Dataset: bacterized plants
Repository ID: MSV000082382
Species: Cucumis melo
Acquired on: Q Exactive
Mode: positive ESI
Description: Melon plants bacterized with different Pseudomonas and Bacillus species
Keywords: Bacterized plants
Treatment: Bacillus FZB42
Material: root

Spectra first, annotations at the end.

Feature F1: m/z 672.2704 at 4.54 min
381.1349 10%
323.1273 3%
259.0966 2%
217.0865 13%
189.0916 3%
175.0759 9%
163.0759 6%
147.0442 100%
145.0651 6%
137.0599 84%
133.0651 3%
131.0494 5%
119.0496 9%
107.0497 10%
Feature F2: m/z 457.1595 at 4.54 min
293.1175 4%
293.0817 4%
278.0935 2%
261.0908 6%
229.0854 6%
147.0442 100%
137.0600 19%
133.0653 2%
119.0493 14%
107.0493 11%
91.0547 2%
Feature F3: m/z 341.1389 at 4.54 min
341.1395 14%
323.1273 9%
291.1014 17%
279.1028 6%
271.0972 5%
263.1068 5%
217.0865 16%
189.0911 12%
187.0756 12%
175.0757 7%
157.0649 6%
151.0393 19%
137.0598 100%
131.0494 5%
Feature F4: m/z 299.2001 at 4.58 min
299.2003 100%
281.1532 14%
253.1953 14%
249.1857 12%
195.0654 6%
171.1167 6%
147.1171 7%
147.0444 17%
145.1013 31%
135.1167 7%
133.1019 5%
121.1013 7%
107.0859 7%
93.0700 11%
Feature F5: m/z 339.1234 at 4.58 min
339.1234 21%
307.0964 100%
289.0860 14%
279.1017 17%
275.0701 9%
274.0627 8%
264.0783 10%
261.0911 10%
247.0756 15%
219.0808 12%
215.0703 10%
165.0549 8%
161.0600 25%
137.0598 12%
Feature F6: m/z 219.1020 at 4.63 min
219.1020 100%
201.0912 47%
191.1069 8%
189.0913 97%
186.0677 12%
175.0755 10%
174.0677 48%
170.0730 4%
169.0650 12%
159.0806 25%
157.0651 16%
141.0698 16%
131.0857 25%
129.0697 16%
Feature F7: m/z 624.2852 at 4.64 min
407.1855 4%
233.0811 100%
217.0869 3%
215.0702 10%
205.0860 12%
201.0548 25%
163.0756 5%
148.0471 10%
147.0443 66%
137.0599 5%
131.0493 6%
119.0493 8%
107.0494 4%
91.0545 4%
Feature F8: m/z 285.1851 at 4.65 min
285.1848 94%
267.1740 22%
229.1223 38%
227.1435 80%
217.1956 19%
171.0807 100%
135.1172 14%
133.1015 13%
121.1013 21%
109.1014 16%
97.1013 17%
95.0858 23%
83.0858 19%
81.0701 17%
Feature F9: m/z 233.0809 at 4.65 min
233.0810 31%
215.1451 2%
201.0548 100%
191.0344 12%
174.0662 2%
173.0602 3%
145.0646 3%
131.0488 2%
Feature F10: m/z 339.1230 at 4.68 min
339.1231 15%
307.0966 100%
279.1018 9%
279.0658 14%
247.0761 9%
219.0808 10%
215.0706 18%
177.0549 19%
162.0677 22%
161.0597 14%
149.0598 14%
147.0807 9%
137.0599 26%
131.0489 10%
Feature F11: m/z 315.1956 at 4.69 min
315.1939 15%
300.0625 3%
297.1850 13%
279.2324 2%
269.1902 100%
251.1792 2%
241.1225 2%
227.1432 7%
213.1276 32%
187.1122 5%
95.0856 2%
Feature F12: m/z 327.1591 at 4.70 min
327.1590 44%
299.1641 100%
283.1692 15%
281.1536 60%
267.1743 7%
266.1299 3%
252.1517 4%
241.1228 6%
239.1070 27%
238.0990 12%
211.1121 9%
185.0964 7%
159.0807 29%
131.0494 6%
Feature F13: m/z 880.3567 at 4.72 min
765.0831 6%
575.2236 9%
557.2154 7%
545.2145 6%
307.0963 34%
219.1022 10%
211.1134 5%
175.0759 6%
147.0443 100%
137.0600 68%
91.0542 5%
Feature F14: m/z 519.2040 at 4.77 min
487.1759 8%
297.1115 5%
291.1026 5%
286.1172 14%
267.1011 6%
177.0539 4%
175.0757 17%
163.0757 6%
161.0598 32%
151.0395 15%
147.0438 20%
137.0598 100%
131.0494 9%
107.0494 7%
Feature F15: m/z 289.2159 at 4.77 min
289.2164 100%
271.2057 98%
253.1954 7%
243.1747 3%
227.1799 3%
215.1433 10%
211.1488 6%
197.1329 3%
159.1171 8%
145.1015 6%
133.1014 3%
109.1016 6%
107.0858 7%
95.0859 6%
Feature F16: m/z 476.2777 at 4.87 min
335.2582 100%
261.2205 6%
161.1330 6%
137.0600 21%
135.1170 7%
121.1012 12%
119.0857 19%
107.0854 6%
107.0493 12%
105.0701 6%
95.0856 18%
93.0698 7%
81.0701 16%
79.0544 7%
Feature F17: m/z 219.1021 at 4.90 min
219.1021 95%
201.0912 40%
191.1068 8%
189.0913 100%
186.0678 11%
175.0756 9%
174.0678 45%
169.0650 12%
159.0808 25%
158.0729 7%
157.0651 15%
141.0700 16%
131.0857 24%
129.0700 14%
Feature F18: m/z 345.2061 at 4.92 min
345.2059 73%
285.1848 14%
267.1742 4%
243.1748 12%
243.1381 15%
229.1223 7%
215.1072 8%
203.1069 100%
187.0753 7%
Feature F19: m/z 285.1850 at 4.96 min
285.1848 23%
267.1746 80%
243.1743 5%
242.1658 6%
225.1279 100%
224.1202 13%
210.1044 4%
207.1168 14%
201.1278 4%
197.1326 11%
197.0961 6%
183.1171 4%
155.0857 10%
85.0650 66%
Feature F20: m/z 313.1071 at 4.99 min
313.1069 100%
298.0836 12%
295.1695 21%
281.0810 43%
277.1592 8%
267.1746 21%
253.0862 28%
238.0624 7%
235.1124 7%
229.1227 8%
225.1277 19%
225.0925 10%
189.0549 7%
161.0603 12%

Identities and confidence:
F1 (672.2704): No annotation.
F2 (457.1595): Not annotated.
F3 (341.1389): The ion is C20H21O5+.
Peak formulas, by exact mass: m/z 131.0494 C9H7O+ | m/z 137.0598 C8H9O2+ | m/z 151.0393 C8H7O3+ | m/z 157.0649 C11H9O+ | m/z 175.0757 C11H11O2+ | m/z 187.0756 C12H11O2+ | m/z 189.0911 C12H13O2+ | m/z 217.0865 C13H13O3+ | m/z 263.1068 C18H15O2+ (C2H6O3 lost) | m/z 271.0972 C16H15O4+ (C4H6O lost) | m/z 279.1028 C18H15O3+ (C2H6O2 lost) | m/z 291.1014 C19H15O3+ (CH6O2 lost) | m/z 323.1273 C20H19O4+ (H2O lost) | m/z 341.1395 precursor
F4 (299.2001): The ion is C20H27O2+.
Peak formulas, by exact mass: m/z 93.0700 C7H9+ | m/z 107.0859 C8H11+ | m/z 121.1013 C9H13+ | m/z 133.1019 C10H13+ | m/z 135.1167 C10H15+ | m/z 145.1013 C11H13+ | m/z 147.0444 C9H7O2+ | m/z 147.1171 C11H15+ | m/z 171.1167 C13H15+ | m/z 249.1857 C16H25O2+ (C4H2 lost) | m/z 253.1953 C19H25+ (CH2O2 lost) | m/z 299.2003 precursor
F5 (339.1234): The ion is C20H19O5+.
Peak formulas, by exact mass: m/z 137.0598 C8H9O2+ | m/z 161.0600 C10H9O2+ | m/z 165.0549 C9H9O3+ | m/z 215.0703 C13H11O3+ | m/z 219.0808 C16H11O+ | m/z 247.0756 C17H11O2+ (C3H8O3 lost) | m/z 261.0911 C18H13O2+ (C2H6O3 lost) | m/z 264.0783 C17H12O3+• | m/z 275.0701 C18H11O3+ (C2H8O2 lost) | m/z 279.1017 C18H15O3+ (C2H4O2 lost) | m/z 289.0860 C19H13O3+ (CH6O2 lost) | m/z 307.0964 C19H15O4+ (CH4O lost) | m/z 339.1234 precursor
F6 (219.1020): The ion is C13H15O3+.
Peak formulas, by exact mass: m/z 129.0697 C10H9+ (C3H6O3 lost) | m/z 131.0857 C10H11+ (C3H4O3 lost) | m/z 141.0698 C11H9+ (C2H6O3 lost) | m/z 157.0651 C11H9O+ (C2H6O2 lost) | m/z 159.0806 C11H11O+ (C2H4O2 lost) | m/z 169.0650 C12H9O+ (CH6O2 lost) | m/z 174.0677 C11H10O2+• | m/z 175.0755 C11H11O2+ (C2H4O lost) | m/z 186.0677 C12H10O2+• | m/z 189.0913 C12H13O2+ (CH2O lost) | m/z 191.1069 C12H15O2+ (CO lost) | m/z 201.0912 C13H13O2+ (H2O lost) | m/z 219.1020 precursor
F7 (624.2852): Not annotated.
F8 (285.1851): The ion is C19H25O2+.
Peak formulas, by exact mass: m/z 81.0701 C6H9+ | m/z 83.0858 C6H11+ | m/z 95.0858 C7H11+ | m/z 97.1013 C7H13+ | m/z 109.1014 C8H13+ | m/z 121.1013 C9H13+ | m/z 133.1015 C10H13+ | m/z 135.1172 C10H15+ | m/z 171.0807 C12H11O+ | m/z 227.1435 C16H19O+ (C3H6O lost) | m/z 229.1223 C15H17O2+ (C4H8 lost) | m/z 267.1740 C19H23O+ (H2O lost) | m/z 285.1848 precursor
F9 (233.0809): The ion is C13H13O4+.
Peak formulas, by exact mass: m/z 191.0344 C10H7O4+ (C3H6 lost) | m/z 201.0548 C12H9O3+ (CH4O lost) | m/z 233.0810 precursor
F10 (339.1230): The ion is C20H19O5+.
Peak formulas, by exact mass: m/z 131.0489 C9H7O+ | m/z 137.0599 C8H9O2+ | m/z 147.0807 C10H11O+ | m/z 149.0598 C9H9O2+ | m/z 161.0597 C10H9O2+ | m/z 162.0677 C10H10O2+• | m/z 177.0549 C10H9O3+ | m/z 215.0706 C13H11O3+ | m/z 219.0808 C16H11O+ | m/z 247.0761 C17H11O2+ (C3H8O3 lost) | m/z 279.0658 C17H11O4+ (C3H8O lost) | m/z 279.1018 C18H15O3+ (C2H4O2 lost) | m/z 307.0966 C19H15O4+ (CH4O lost) | m/z 339.1231 precursor
F11 (315.1956): The ion is C20H27O3+.
Peak formulas, by exact mass: m/z 187.1122 C13H15O+ | m/z 213.1276 C15H17O+ | m/z 227.1432 C16H19O+ (C4H8O2 lost) | m/z 269.1902 C19H25O+ (CH2O2 lost) | m/z 297.1850 C20H25O2+ (H2O lost) | m/z 315.1939 precursor
F12 (327.1591): The ion is C20H23O4+.
Peak formulas, by exact mass: m/z 131.0494 C9H7O+ | m/z 159.0807 C11H11O+ | m/z 185.0964 C13H13O+ | m/z 211.1121 C15H15O+ | m/z 238.0990 C16H14O2+• | m/z 239.1070 C16H15O2+ (C4H8O2 lost) | m/z 241.1228 C16H17O2+ (C4H6O2 lost) | m/z 281.1536 C19H21O2+ (CH2O2 lost) | m/z 283.1692 C19H23O2+ (CO2 lost) | m/z 299.1641 C19H23O3+ (CO lost) | m/z 327.1590 precursor
F13 (880.3567): Not annotated.
F14 (519.2040): The ion is C30H31O8+.
Peak formulas, by exact mass: m/z 107.0494 C7H7O+ | m/z 131.0494 C9H7O+ | m/z 137.0598 C8H9O2+ | m/z 147.0438 C9H7O2+ | m/z 151.0395 C8H7O3+ | m/z 161.0598 C10H9O2+ | m/z 163.0757 C10H11O2+ | m/z 175.0757 C11H11O2+ | m/z 177.0539 C10H9O3+ | m/z 267.1011 C17H15O3+ | m/z 291.1026 C19H15O3+ | m/z 297.1115 C18H17O4+ | m/z 487.1759 C29H27O7+ (CH4O lost)
F15 (289.2159): The ion is C19H29O2+.
Peak formulas, by exact mass: m/z 95.0859 C7H11+ | m/z 107.0858 C8H11+ | m/z 109.1016 C8H13+ | m/z 145.1015 C11H13+ | m/z 159.1171 C12H15+ | m/z 211.1488 C16H19+ (C3H10O2 lost) | m/z 215.1433 C15H19O+ (C4H10O lost) | m/z 253.1954 C19H25+ (2 H2O lost) | m/z 271.2057 C19H27O+ (H2O lost) | m/z 289.2164 precursor
F16 (476.2777): LPE 18:3, C23H42NO7P, [M+H]+; lysophosphatidylethanolamine by its class-specific fragments.
Peak formulas, by exact mass: m/z 79.0544 C6H7+ | m/z 81.0701 C6H9+ | m/z 93.0698 C7H9+ | m/z 95.0856 C7H11+ | m/z 105.0701 C8H9+ | m/z 107.0493 C7H7O+ | m/z 107.0854 C8H11+ | m/z 119.0857 C9H11+ | m/z 121.1012 C9H13+ | m/z 135.1170 C10H15+ | m/z 137.0600 C8H9O2+ | m/z 161.1330 C12H17+ | m/z 261.2205 C18H29O+ | m/z 335.2582 C21H35O3+
F17 (219.1021): The ion is C13H15O3+.
Peak formulas, by exact mass: m/z 129.0700 C10H9+ (C3H6O3 lost) | m/z 131.0857 C10H11+ (C3H4O3 lost) | m/z 141.0700 C11H9+ (C2H6O3 lost) | m/z 157.0651 C11H9O+ (C2H6O2 lost) | m/z 159.0808 C11H11O+ (C2H4O2 lost) | m/z 169.0650 C12H9O+ (CH6O2 lost) | m/z 174.0678 C11H10O2+• | m/z 175.0756 C11H11O2+ (C2H4O lost) | m/z 186.0678 C12H10O2+• | m/z 189.0913 C12H13O2+ (CH2O lost) | m/z 191.1068 C12H15O2+ (CO lost) | m/z 201.0912 C13H13O2+ (H2O lost) | m/z 219.1021 precursor
F18 (345.2061): Likely formula C21H28O4 ([M+H]+, ion C21H29O4+). Likely class: Prenol lipids.
Possible structures for C21H28O4 [M+H]+ (probability): COC(=O)C1(C)CCCC2(C)c3cc(O)c(C(C)C)cc3C(=O)CC12, p=13% | COC(=O)C1(C)CCCC2(C)c3cc(OC)c(C(C)=O)cc3CCC12, p=10% | COC(=O)C1(C)CCCC2(C)c3ccc(C(C)C)cc3OC(=O)CC12, p=5% | something else, p=72%
Peak formulas, by exact mass: m/z 187.0753 C12H11O2+ | m/z 203.1069 C13H15O2+ | m/z 215.1072 C14H15O2+ | m/z 229.1223 C15H17O2+ | m/z 243.1381 C16H19O2+ | m/z 243.1748 C17H23O+ | m/z 267.1742 C19H23O+ (C2H6O3 lost) | m/z 285.1848 C19H25O2+ (C2H4O2 lost) | m/z 345.2059 precursor
F19 (285.1850): The ion is C19H25O2+.
Peak formulas, by exact mass: m/z 85.0650 C5H9O+ | m/z 155.0857 C12H11+ | m/z 197.0961 C14H13O+ (C5H12O lost) | m/z 197.1326 C15H17+ (C4H8O2 lost) | m/z 207.1168 C16H15+ (C3H10O2 lost) | m/z 224.1202 C16H16O+• | m/z 225.1279 C16H17O+ (C3H8O lost) | m/z 243.1743 C17H23O+ (C2H2O lost) | m/z 267.1746 C19H23O+ (H2O lost) | m/z 285.1848 precursor
F20 (313.1071): The ion is C18H17O5+.
Possible structures (probability): COc1cc(C2Oc3c(OC)cc(C(=O)O)cc3C2C)ccc1O as [M+H-H2O]+, p=8% | COc1cc(C=C2Cc3cc(OC)c(O)cc3C2=O)ccc1O as [M+H]+, p=3% | something else, p=89%
Peak formulas, by exact mass: m/z 161.0603 C10H9O2+ | m/z 189.0549 C11H9O3+ | m/z 225.1277 C16H17O+ (C2O4 lost) | m/z 229.1227 C15H17O2+ (C3O3 lost) | m/z 235.1124 C17H15O+ (CH2O4 lost) | m/z 238.0624 C15H10O3+• | m/z 253.0862 C16H13O3+ (C2H4O2 lost) | m/z 281.0810 C17H13O4+ (CH4O lost) | m/z 298.0836 C17H14O5+• | m/z 313.1069 precursor
